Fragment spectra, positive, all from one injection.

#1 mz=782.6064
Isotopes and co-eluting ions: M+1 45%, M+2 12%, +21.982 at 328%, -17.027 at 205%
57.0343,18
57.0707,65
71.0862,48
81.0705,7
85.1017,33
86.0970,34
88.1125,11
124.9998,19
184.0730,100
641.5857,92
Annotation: Level 4: C45H85NO7P+. Retention 799 s. CE 40.
Peak assignments: 57.0343 = C3H5O+; 57.0707 = C4H9+; 71.0862 = C5H11+; 81.0705 = C6H9+; 85.1017 = C6H13+; 86.0970 = C5H12N+; 88.1125 = C5H14N+; 124.9998 = C2H6O4P+; 184.0730 = C5H15NO4P+; 641.5857 = C43H77O3+

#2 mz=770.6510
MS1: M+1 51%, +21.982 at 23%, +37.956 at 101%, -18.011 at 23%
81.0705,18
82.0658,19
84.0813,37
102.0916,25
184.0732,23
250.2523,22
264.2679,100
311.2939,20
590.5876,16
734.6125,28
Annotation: Lipid: HexCer 18:1;O2/21:0 (C45H87NO8, [M+H]+). Retention 801 s. CE 40.
Peak assignments: 81.0705 = C6H9+; 82.0658 = C5H8N+; 84.0813 = C5H10N+; 102.0916 = C5H12NO+; 250.2523 = C17H32N+; 264.2679 = C18H34N+; 311.2939 = C20H39O2+; 590.5876 = C39H76NO2+

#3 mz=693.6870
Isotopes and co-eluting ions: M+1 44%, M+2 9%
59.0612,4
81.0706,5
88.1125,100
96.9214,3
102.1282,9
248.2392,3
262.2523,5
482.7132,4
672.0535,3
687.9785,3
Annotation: C44H89N2O3+ fits the precursor and fragments; [M+H]+ of C44H88N2O3. Structure not assigned. Retention 802 s. CE 40.
Peak assignments: 81.0706 = C6H9+; 88.1125 = C5H14N+; 102.1282 = C6H16N+; 262.2523 = C18H32N+

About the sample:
Source: Mus musculus
Instrument: Thermo Q Exactive Plus Orbitrap
Study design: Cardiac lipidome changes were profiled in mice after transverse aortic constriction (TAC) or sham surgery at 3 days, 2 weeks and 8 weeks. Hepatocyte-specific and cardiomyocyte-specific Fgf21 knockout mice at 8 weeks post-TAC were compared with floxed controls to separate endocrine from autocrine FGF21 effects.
Run details: treatment: sham surgery (control); material: heart; method: positive ion mode, reversed phase C18; time: 3 days post-surgery; genotype: Fgf21 floxed control (wild type)
Dataset: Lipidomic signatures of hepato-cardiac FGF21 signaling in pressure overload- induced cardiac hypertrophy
